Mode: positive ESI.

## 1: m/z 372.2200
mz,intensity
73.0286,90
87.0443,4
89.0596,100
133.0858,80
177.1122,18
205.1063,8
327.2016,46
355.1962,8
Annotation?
Ion C15H34NO9+, likely [M+NH4]+ of C15H30O9; structure open. RT = 393 s.
Ranked candidates for C15H30O9 [M+NH4]+: O=COCCOCCOCCOCCOCCOCCOCCO (in silico): 22%; O=C(O)CCOCCOCCOCCOCCOCCOCCO: 5%; something else: 73%

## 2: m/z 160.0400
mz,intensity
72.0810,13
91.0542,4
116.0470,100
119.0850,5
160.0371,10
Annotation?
Unknown. RT = 347 s

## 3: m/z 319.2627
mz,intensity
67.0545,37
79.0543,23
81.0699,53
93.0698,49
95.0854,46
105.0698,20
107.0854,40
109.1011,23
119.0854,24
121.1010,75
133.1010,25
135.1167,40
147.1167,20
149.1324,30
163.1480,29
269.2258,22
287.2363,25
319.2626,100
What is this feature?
The ion is C21H35O2+. RT = 352 s

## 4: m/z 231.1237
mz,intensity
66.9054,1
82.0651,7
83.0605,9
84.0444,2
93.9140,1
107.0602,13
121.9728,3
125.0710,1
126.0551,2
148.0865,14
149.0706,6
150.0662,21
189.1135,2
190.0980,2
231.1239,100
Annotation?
Ion C12H15N4O+, likely [M+H]+ of C12H14N4O; structure open. RT = 384 s

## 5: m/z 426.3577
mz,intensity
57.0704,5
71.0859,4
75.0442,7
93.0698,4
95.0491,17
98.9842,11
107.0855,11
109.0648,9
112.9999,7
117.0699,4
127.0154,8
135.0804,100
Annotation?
Ion C25H48NO4+, likely [M+NH4]+ of C25H44O4; structure open. RT = 353 s

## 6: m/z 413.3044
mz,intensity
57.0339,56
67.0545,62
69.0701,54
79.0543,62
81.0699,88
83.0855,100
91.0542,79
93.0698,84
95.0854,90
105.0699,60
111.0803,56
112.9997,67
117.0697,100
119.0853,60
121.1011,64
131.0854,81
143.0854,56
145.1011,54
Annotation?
The ion is C27H41O3+. RT = 341 s

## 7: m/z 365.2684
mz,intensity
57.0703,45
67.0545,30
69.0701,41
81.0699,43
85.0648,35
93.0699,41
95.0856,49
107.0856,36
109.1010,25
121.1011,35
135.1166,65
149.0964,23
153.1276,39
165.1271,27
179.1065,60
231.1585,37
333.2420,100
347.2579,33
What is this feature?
The ion is C22H37O4+. RT = 343 s

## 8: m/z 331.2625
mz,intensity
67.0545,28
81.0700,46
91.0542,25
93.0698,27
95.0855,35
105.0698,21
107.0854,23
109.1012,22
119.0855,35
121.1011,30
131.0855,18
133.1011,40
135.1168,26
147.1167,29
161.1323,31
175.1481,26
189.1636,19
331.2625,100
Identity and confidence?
The ion is C22H35O2+. Likely class: Fatty Acyls. RT = 348 s

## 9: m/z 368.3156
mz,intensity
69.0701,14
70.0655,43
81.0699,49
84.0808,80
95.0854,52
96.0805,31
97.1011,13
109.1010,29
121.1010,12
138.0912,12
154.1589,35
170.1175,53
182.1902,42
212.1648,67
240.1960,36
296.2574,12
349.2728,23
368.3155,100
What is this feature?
Ion C22H42NO3+, likely [M+H]+ of C22H41NO3; structure open. RT = 379 s

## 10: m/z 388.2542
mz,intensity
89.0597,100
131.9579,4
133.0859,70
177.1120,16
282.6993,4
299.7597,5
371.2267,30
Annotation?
Octaethylene glycol, OCCOCCOCCOCCOCCOCCOCCOCCO; C16H34O9, [M+NH4]+. No standard was run. Likely class: Organooxygen compounds. RT = 400 s.
Ranked candidates for C16H34O9 [M+NH4]+: Octaethylene glycol, OCCOCCOCCOCCOCCOCCOCCOCCO: 90%; something else: 10%

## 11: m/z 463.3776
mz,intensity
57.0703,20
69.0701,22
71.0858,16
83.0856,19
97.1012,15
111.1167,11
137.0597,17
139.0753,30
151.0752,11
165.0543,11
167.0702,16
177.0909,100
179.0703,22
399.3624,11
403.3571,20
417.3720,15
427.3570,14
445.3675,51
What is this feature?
The ion is C29H51O4+. RT = 347 s

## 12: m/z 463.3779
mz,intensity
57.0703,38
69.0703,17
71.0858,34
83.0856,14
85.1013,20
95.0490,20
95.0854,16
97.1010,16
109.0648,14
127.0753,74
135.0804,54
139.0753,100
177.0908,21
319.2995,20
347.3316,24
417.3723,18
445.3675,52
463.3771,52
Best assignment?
The ion is C29H51O4+. RT = 370 s

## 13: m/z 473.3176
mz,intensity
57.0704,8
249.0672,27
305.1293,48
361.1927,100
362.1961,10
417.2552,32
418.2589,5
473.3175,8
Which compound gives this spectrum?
Ion C29H46O3P+, likely [M+H]+ of C29H45O3P; structure open. RT = 364 s.
Ranked candidates for C29H45O3P [M+H]+: CC(C)(C)c1ccc(OP(C)(=O)Oc2ccc(C(C)(C)C)cc2C(C)(C)C)c(C(C)(C)C)c1: 25%; bis(2,4-ditert-butylphenyl) methyl phosphite, COP(Oc1ccc(C(C)(C)C)cc1C(C)(C)C)Oc1ccc(C(C)(C)C)cc1C(C)(C)C: 14%; Cc1cc(C(C)(C)C)c(OP(O)Oc2ccc(C(C)(C)C)cc2C(C)(C)C)c(C(C)(C)C)c1: 11%; something else: 50%

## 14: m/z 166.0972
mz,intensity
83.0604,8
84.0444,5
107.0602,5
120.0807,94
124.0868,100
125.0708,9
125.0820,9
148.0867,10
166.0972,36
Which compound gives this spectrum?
Ion C8H12N3O+, likely [M+H]+ of C8H11N3O; structure open. RT = 340 s.
Ranked candidates for C8H11N3O [M+H]+: N-(4,6-dimethylpyrimidin-2-yl)acetamide, CC(=O)Nc1nc(C)cc(C)n1: 10%; something else: 90%

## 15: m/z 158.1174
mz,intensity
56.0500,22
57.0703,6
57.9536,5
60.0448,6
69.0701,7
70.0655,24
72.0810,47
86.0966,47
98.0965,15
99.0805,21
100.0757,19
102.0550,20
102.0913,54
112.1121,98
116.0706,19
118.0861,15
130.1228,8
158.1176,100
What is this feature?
Ion C8H16NO2+, likely [M+H]+ of C8H15NO2; structure open. RT = 401 s

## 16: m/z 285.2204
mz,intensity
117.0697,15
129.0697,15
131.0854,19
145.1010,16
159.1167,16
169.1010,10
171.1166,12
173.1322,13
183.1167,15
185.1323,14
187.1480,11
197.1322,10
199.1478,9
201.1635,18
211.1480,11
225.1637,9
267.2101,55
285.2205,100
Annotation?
The ion is C20H29O+. Likely class: Fatty Acyls. RT = 340 s

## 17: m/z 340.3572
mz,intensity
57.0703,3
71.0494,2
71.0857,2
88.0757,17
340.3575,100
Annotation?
Ion C22H46NO+, likely [M+H]+ of C22H45NO; structure open. RT = 375 s.
Ranked candidates for C22H45NO [M+H]+: N-octadecylbutanamide, CCCCCCCCCCCCCCCCCCNC(=O)CCC: 47%; 2-methyl-N-octadecylpropanamide, CCCCCCCCCCCCCCCCCCNC(=O)C(C)C: 4%; something else: 49%

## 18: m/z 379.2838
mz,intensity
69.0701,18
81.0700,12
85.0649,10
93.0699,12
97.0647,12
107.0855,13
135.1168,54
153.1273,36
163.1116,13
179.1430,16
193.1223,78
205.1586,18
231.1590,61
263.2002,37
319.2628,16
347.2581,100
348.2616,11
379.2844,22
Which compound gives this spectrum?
Ion C23H39O4+, likely [M+H]+ of C23H38O4; structure open. RT = 350 s

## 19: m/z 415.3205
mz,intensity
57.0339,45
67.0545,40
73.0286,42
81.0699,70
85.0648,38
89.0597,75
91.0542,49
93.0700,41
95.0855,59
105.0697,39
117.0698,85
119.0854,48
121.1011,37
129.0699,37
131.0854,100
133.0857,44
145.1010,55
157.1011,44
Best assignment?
The ion is C27H43O3+. RT = 352 s

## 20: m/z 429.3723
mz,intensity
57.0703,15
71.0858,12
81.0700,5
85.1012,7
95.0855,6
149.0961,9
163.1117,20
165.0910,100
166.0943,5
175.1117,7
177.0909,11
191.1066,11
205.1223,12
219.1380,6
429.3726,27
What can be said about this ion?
The ion is C29H49O2+. Likely class: Prenol lipids. RT = 390 s

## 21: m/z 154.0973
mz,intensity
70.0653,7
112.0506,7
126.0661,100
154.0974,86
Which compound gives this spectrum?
The ion is C7H12N3O+. RT = 383 s

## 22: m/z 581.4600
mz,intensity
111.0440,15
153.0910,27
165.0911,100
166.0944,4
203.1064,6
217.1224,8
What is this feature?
Not annotated. RT = 394 s

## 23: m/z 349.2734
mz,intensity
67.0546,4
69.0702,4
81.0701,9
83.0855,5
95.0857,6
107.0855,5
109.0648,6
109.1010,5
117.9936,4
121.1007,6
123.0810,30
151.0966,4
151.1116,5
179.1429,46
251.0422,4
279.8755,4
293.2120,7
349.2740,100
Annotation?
The ion is C22H37O3+. RT = 388 s

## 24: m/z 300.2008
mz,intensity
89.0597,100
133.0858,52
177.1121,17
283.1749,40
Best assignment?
Hexaethylene glycol, OCCOCCOCCOCCOCCOCCO; C12H26O7, [M+NH4]+. No standard was run. Likely class: Organooxygen compounds. RT = 355 s.
Ranked candidates for C12H26O7 [M+NH4]+: Hexaethylene glycol, OCCOCCOCCOCCOCCOCCO: 94%; something else: 6%

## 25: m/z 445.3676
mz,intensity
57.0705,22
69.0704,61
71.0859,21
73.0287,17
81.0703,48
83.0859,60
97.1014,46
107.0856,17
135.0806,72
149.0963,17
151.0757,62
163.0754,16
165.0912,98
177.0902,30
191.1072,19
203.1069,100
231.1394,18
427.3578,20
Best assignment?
The ion is C29H49O3+. RT = 372 s

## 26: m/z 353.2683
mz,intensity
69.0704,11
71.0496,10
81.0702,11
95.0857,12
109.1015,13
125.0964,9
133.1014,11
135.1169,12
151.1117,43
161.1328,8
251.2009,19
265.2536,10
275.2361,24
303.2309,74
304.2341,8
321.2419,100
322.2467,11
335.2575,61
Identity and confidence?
The ion is C21H37O4+. RT = 396 s

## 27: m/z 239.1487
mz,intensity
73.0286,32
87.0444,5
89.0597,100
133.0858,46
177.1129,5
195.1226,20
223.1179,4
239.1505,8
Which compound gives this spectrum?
The ion is C10H23O6+. Likely class: Organooxygen compounds. RT = 346 s

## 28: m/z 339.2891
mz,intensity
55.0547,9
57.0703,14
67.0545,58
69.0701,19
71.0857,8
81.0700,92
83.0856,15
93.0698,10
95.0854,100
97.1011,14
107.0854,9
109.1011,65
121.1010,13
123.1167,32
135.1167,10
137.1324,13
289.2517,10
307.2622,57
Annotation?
The ion is C21H39O3+. Likely class: Glycerolipids. RT = 341 s

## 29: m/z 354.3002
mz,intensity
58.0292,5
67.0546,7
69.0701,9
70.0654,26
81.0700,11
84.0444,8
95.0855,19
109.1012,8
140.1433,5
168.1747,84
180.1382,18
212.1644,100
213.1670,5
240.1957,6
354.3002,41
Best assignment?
The ion is C21H40NO3+. RT = 372 s

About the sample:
Source given for the study: environmental samples
Acquired on: Q Exactive
Preparation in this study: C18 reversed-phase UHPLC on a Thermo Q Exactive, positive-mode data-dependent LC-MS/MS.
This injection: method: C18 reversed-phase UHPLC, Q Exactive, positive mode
Title: EMP 500 Metabolomics
Repository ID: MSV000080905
